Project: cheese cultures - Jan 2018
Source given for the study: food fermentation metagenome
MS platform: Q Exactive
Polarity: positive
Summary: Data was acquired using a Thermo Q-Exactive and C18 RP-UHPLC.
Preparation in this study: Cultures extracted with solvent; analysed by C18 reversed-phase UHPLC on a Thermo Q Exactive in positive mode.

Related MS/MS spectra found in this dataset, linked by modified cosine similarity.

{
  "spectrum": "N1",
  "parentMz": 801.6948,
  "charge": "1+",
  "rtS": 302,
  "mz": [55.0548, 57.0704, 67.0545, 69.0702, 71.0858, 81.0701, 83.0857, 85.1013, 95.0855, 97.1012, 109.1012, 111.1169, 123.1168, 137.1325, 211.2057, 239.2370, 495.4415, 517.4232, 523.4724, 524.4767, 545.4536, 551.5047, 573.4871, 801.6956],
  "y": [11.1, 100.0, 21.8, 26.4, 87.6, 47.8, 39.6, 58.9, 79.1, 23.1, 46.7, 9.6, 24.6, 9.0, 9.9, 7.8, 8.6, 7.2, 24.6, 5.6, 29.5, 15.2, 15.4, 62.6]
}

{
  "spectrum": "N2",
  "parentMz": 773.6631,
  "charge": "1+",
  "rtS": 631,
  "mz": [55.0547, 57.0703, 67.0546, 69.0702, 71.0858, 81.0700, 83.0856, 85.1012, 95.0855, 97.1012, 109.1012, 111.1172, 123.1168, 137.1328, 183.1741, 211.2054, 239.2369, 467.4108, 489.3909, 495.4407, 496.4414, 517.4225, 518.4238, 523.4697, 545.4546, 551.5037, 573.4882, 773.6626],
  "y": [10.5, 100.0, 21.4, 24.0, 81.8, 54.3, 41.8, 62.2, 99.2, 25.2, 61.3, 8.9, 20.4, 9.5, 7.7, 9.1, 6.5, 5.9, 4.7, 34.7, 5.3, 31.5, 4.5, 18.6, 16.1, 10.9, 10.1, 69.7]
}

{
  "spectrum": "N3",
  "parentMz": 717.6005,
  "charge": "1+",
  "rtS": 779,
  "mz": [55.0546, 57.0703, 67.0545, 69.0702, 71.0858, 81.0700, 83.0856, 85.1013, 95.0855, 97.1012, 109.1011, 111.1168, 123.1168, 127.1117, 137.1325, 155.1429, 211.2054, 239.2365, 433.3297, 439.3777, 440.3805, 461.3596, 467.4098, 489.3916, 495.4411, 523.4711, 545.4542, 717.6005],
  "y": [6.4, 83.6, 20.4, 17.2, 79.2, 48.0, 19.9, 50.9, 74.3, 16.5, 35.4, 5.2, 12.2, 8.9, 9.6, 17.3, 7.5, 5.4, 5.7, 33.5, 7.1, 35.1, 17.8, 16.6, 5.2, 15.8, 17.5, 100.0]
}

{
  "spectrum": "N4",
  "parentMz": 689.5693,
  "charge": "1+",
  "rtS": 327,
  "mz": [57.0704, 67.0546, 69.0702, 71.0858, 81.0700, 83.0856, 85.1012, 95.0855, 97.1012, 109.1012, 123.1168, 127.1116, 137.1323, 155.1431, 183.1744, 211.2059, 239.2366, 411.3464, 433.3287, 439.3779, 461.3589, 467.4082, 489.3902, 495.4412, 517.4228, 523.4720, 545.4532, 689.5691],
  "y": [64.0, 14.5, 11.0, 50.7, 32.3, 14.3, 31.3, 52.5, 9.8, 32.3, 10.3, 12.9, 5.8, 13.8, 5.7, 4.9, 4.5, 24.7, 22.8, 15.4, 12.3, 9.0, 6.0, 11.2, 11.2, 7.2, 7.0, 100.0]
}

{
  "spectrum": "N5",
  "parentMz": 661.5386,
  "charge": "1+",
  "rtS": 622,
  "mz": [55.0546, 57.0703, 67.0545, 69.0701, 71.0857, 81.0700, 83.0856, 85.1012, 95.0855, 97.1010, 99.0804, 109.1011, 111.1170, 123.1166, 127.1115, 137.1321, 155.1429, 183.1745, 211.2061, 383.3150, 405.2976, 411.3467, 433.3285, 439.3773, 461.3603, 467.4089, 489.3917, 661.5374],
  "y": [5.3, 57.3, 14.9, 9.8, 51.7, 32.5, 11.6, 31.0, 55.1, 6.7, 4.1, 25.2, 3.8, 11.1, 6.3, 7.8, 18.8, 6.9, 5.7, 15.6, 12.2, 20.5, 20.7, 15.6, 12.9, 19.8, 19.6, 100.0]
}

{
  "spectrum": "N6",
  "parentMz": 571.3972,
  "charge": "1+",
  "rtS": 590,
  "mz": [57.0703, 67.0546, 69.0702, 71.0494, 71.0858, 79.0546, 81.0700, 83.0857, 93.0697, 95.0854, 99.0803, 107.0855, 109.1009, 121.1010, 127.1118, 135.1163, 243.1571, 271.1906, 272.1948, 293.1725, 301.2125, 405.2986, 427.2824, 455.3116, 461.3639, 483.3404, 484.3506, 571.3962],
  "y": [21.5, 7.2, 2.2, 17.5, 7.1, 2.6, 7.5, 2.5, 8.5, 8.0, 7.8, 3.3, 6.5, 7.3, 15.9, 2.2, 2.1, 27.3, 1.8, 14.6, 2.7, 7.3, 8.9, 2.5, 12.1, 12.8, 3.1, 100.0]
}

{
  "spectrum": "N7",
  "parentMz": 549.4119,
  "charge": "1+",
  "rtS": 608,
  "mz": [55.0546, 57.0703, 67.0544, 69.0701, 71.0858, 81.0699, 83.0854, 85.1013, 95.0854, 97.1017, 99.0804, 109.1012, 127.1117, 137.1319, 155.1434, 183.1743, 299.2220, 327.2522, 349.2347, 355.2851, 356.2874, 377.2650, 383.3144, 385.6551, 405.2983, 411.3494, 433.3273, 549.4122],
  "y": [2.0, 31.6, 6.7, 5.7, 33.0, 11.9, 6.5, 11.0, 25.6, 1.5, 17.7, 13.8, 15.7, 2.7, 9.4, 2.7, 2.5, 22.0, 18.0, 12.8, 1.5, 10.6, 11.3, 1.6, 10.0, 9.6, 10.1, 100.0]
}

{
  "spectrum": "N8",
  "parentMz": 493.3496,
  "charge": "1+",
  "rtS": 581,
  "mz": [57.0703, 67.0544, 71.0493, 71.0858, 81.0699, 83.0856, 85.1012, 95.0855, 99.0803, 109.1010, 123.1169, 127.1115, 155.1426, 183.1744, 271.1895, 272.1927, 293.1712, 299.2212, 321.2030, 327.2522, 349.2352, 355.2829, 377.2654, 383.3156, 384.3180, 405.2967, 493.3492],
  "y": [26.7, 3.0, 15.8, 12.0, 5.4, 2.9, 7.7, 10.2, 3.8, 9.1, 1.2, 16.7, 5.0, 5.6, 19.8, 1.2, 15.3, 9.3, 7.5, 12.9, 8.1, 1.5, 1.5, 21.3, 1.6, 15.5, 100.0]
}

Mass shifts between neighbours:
N3 = N4 +C2H4 (28.0312)
N4 = N5 +C2H4 (28.0307)
N2 = N3 +C4H8 (56.0626)
N5 = N7 +C8H16 (112.1266)
N1 = N2 +C2H4 (28.0317)
N7 = N8 +C4H8 (56.0623)
N6 = N8 +C6H6 (78.0475)

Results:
N4: Peaks explained: 109.1012 C8H13+, 95.0855 C7H11+, 85.1012 C6H13+, 81.0700 C6H9+, 71.0858 C5H11+, 57.0704 C4H9+. Best ion formula, uncertain: C41H78NaO6+.
N3: Likely formula C43H82O6 ([M+Na]+, ion C43H82NaO6+). Likely class: Glycerolipids. Confidence 0.94.
N5: Likely formula C39H74O6 ([M+Na]+, ion C39H74NaO6+). Likely class: Glycerolipids.
N2: Best ion formula, uncertain: C47H90NaO6+.
N7: Likely formula C31H58O6 ([M+Na]+, ion C31H58NaO6+). Likely class: Glycerolipids.
N1: Best ion formula, uncertain: C49H94NaO6+.
N8: Fragment formulas: 383.3156 C23H43O4+, 271.1895 C15H27O4+, 127.1115 C8H15O+, 57.0703 C4H9+. Likely formula C27H50O6 ([M+Na]+, ion C27H50NaO6+). Likely class: Glycerolipids. Confidence 0.99.
N6: Fragments: 271.1906 C15H27O4+, 127.1118 C8H15O+, 71.0494 C4H7O+, 57.0703 C4H9+. Likely formula C33H56O6 ([M+Na]+, ion C33H56NaO6+). Likely class: Glycerolipids. Confidence 0.99.
